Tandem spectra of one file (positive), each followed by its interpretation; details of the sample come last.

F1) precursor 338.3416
intermediate [5-30%]: 53.9959, 69.0705 [C5H9+], 81.0703 [C6H9+], 83.0856 [C6H11+], 89.1042, 95.0857 [C7H11+], 97.1011 [C7H13+], 109.1008 [C8H13+], 111.0802 [C7H11O+], 111.1169 [C8H15+], 113.0954 [C7H13O+], 123.1171 [C9H15+], 135.1162 [C10H15+], 149.1320 [C11H17+], 165.1223, 212.1996, 303.3009, 303.3344
dominant [>30%]: 321.3152 [C22H41O+], 338.3412 [precursor]
Interpretation: Ion formula C22H44NO+; adduct and structure open. It comes off at 827 s.

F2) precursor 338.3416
minor [<5%]: 111.0808 [C7H11O+], 137.1324 [C10H17+], 156.1380 [C9H18NO+], 170.1543 [C10H20NO+], 226.2169 [C14H28NO+]
intermediate [5-30%]: 57.0706 [C4H9+], 69.0705 [C5H9+], 71.0861 [C5H11+], 81.0704 [C6H9+], 83.0861 [C6H11+], 85.1018 [C6H13+], 95.0859 [C7H11+], 97.1016 [C7H13+], 100.0760 [C5H10NO+], 109.1015 [C8H13+], 111.1171 [C8H15+], 114.0916 [C6H12NO+], 121.1012 [C9H13+], 123.1170 [C9H15+], 125.1325 [C9H17+], 128.1071 [C7H14NO+], 135.1167 [C10H15+], 142.1227 [C8H16NO+], 149.1325 [C11H17+], 163.1479 [C12H19+], 303.3043 [C22H39+]
dominant [>30%]: 321.3152 [C22H41O+], 338.3415 [precursor]
Interpretation: Ion C22H44NO+, likely [M+H]+ of C22H43NO; structure open. Class: Fatty Acyls. It comes off at 708 s.

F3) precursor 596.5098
minor [<5%]: 163.1144
intermediate [5-30%]: 57.0704 [C4H9+], 64.9780, 71.0860 [C5H11+], 74.0970, 85.1017 [C6H13+], 97.1015 [C7H13+], 117.0911 [C6H13O2+], 217.0042, 217.0297, 221.1367, 327.2009 [C14H31O8+], 341.3425, 385.3642, 504.7408, 534.9960, 579.4783
dominant [>30%]: 89.0603, 133.0861, 177.1122
Interpretation: Ion formula C32H70NO8+; adduct and structure open. It comes off at 717 s.

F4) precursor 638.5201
minor [<5%]: 69.0706 [C5H9+], 85.1017 [C6H13+], 87.0443, 95.0860 [C7H11+], 123.1171 [C9H15+], 139.1478, 265.1652 [C12H25O6+], 283.1756 [C12H27O7+], 327.2009, 383.3526
intermediate [5-30%]: 57.0706 [C4H9+], 71.0862 [C5H11+], 74.0971, 81.0704 [C6H9+], 83.0860 [C6H11+], 97.1016 [C7H13+], 109.1015 [C8H13+], 111.1172 [C8H15+], 117.0914 [C6H13O2+], 125.1328 [C9H17+], 221.1387, 339.3248, 371.2266, 621.4936 [C34H69O9+], 638.5196 [precursor]
dominant [>30%]: 89.0602, 133.0860, 177.1120
Interpretation: Ion formula C34H72NO9+; adduct and structure open. It comes off at 684 s.

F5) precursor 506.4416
minor [<5%]: 73.0653, 107.0706, 123.1176, 137.1328, 139.1485, 221.1378, 303.3197, 445.3878
intermediate [5-30%]: 57.0706 [C4H9+], 69.0704 [C5H9+], 71.0862 [C5H11+], 74.0969, 81.0705 [C6H9+], 83.0861 [C6H11+], 85.1018 [C6H13+], 95.0858 [C7H11+], 97.1017 [C7H13+], 109.1014 [C8H13+], 111.1171 [C8H15+], 125.1326 [C9H17+], 151.0963 [C6H15O4+], 177.1122, 195.1224 [C8H19O5+], 339.3247
dominant [>30%]: 89.0602, 133.0860, 239.1488 [C10H23O6+], 489.4150 [C28H57O6+]
Interpretation: Ion formula C28H60NO6+; adduct and structure open. It comes off at 686 s.

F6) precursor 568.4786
minor [<5%]: 83.0861 [C6H11+], 87.0446, 113.1328, 125.1328, 127.1485, 141.1639, 155.1793, 225.2574 [C16H33+], 239.1485, 269.2833 [C18H37O+], 283.1736
intermediate [5-30%]: 57.0706 [C4H9+], 71.0862 [C5H11+], 73.0653 [C4H9O+], 74.0970, 85.1017 [C6H13+], 97.1017 [C7H13+], 99.1173 [C7H15+], 111.1171 [C8H15+], 117.0913 [C6H13O2+], 221.1383, 313.3096, 327.2010 [C14H31O8+], 357.3360, 551.4515 [C30H63O8+]
dominant [>30%]: 89.0602, 133.0860, 177.1122
Interpretation: Ion formula C30H66NO8+; adduct and structure open. It comes off at 682 s.

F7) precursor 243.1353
minor [<5%]: 68.9887, 104.0026, 149.0735, 179.0942
intermediate [5-30%]: 161.0826 [C8H9N4+], 217.8665, 220.1194, 243.1366 [precursor]
dominant [>30%]: 202.1088 [C10H12N5+]
Interpretation: Ion formula C12H15N6+; adduct and structure open. Another ion of the same compound would help confirm this. It comes off at 883 s.

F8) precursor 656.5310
minor [<5%]: 113.1329, 125.1327, 131.0706 [C6H11O3+], 135.1017, 225.2578 [C16H33+], 265.1646, 269.2844 [C18H37O+], 303.3399
intermediate [5-30%]: 57.0706 [C4H9+], 71.0861 [C5H11+], 73.0654 [C4H9O+], 74.0970, 83.0861 [C6H11+], 85.1018 [C6H13+], 87.0447 [C4H7O2+], 97.1015 [C7H13+], 99.1170 [C7H15+], 111.1171 [C8H15+], 117.0911 [C6H13O2+], 221.1383, 313.3095 [C20H41O2+], 357.3360 [C22H45O3+], 415.2535 [C18H39O10+], 639.5041 [C34H71O10+], 656.5322 [precursor]
dominant [>30%]: 89.0602, 133.0860, 177.1122
Interpretation: Ion formula C34H74NO10+; adduct and structure open. Class: Organooxygen compounds. It comes off at 681 s.

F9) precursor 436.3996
minor [<5%]: 72.9047, 73.0654 [C4H9O+], 82.9546, 99.1169 [C7H15+], 113.1325 [C8H17+], 117.1342, 155.1787 [C11H23+], 164.0189, 191.9634, 225.2603, 300.3388, 303.3262, 313.3085
intermediate [5-30%]: 57.0705 [C4H9+], 71.0862 [C5H11+], 85.1015 [C6H13+], 97.1010 [C7H13+], 107.0704 [C4H11O3+], 151.0968 [C6H15O4+], 177.1120, 217.0453, 217.0718
dominant [>30%]: 74.0970, 89.0603, 133.0861, 195.1228 [C8H19O5+], 419.3731 [C24H51O5+]
Interpretation: Ion formula C24H54NO5+; adduct and structure open. It comes off at 685 s.

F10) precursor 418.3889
minor [<5%]: 57.9918, 125.1318 [C9H17+], 274.7120, 285.2579
intermediate [5-30%]: 57.0705 [C4H9+], 69.0703 [C5H9+], 71.0860 [C5H11+], 74.0971, 83.0860 [C6H11+], 97.1016 [C7H13+], 111.1168 [C8H15+], 401.3598
dominant [>30%]: 89.0601, 133.0860, 151.0965 [C6H15O4+]
Interpretation: Ion C24H52NO4+, likely [M+NH4]+ of C24H48O4; structure open. It comes off at 687 s.
Structure candidates for C24H48O4 [M+NH4]+, most likely first: 0.44 2-[2-[2-[(Z)-octadec-9-enoxy]ethoxy]ethoxy]ethanol, CCCCCCCCC=CCCCCCCCCOCCOCCOCCO; 0.56 other

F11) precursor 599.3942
minor [<5%]: 109.1013 [C8H13+], 117.0547 [C5H9O3+], 121.1009 [C9H13+], 133.1010 [C10H13+], 137.0957 [C9H13O+], 161.0960 [C11H13O+], 167.1063 [C10H15O2+], 177.1268 [C12H17O+], 179.1067 [C11H15O2+], 189.1268 [C13H17O+], 193.1223 [C12H17O2+], 207.1385 [C13H19O2+], 216.8138, 217.1594 [C15H21O+], 235.1333 [C14H19O3+], 279.1952 [C17H27O3+], 333.2060 [C20H29O4+], 345.2413, 465.3349, 549.3567 [C35H49O5+], 563.3741 [C36H51O5+]
intermediate [5-30%]: 107.0858 [C8H11+], 123.0808 [C8H11O+], 125.0963 [C8H13O+], 261.1848 [C17H25O2+], 581.3838 [C36H53O6+]
dominant [>30%]: 149.0961 [C10H13O+], 599.3922 [precursor]
Interpretation: Ion formula C36H55O7+; adduct and structure open. It comes off at 691 s.

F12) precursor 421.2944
minor [<5%]: 83.0861, 95.0859, 99.0807, 109.1016 [C8H13+], 121.1014, 123.0806 [C8H11O+], 127.0753 [C7H11O2+], 141.0915, 197.1534, 243.1732, 249.1846 [C16H25O2+]
intermediate [5-30%]: 93.0706 [C7H9+], 107.0859 [C8H11+], 137.0959 [C9H13O+], 139.1116 [C9H15O+], 143.1070 [C8H15O2+], 149.0962 [C10H13O+], 155.1068 [C9H15O2+], 179.1431 [C12H19O+], 207.1379 [C13H19O2+], 261.1849 [C17H25O2+], 267.1955 [C16H27O3+], 385.2737 [C25H37O3+], 403.2842 [C25H39O4+], 421.2928 [precursor]
dominant [>30%]: 125.0962 [C8H13O+], 167.1067 [C10H15O2+], 279.1954 [C17H27O3+]
Interpretation: Ion formula probably C25H41O5+. It comes off at 690 s.

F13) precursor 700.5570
minor [<5%]: 83.0861 [C6H11+], 87.0445 [C4H7O2+], 99.1173, 113.1330, 127.1483, 131.0703, 155.1788, 161.1171, 265.1638, 269.2848, 303.3248
intermediate [5-30%]: 57.0706 [C4H9+], 71.0861 [C5H11+], 73.0654 [C4H9O+], 85.1017 [C6H13+], 97.1014 [C7H13+], 111.1170 [C8H15+], 117.0913 [C6H13O2+], 221.1384 [C10H21O5+], 313.3099 [C20H41O2+], 357.3352, 459.2805 [C20H43O11+], 683.5325 [C36H75O11+], 700.5553 [precursor]
dominant [>30%]: 74.0970, 89.0602 [C4H9O2+], 133.0861 [C6H13O3+], 177.1123 [C8H17O4+]
Interpretation: Ion formula C36H78NO11+; adduct and structure open. Class: Organooxygen compounds. It comes off at 680 s.

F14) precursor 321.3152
minor [<5%]: 57.0705 [C4H9+], 67.0549 [C5H7+], 71.0860 [C5H11+], 85.0651 [C5H9O+], 85.1016 [C6H13+], 99.0807 [C6H11O+], 107.0856 [C8H11+], 111.0809 [C7H11O+], 113.0961 [C7H13O+], 121.1015 [C9H13+], 137.1322 [C10H17+], 149.1323 [C11H17+], 151.1487 [C11H19+], 163.1483 [C12H19+], 184.8895, 184.9799
intermediate [5-30%]: 69.0704 [C5H9+], 81.0705 [C6H9+], 83.0860 [C6H11+], 95.0856 [C7H11+], 97.1016 [C7H13+], 109.1015 [C8H13+], 111.1171 [C8H15+], 123.1169 [C9H15+], 125.1322 [C9H17+], 135.1168 [C10H15+], 303.3047 [C22H39+]
dominant [>30%]: 321.3150 [precursor]
Interpretation: Ion formula C22H41O+; adduct and structure open. It comes off at 706 s.

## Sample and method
MS platform: Q Exactive HF
Study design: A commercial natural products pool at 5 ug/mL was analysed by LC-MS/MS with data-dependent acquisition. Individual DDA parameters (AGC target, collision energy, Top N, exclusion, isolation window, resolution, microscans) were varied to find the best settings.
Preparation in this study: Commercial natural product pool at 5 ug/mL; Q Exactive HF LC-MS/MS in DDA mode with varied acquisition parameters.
Sample metadata: method: DDA, NCE 20; dose: 5 ug/mL; material: commercial natural products pool
Project: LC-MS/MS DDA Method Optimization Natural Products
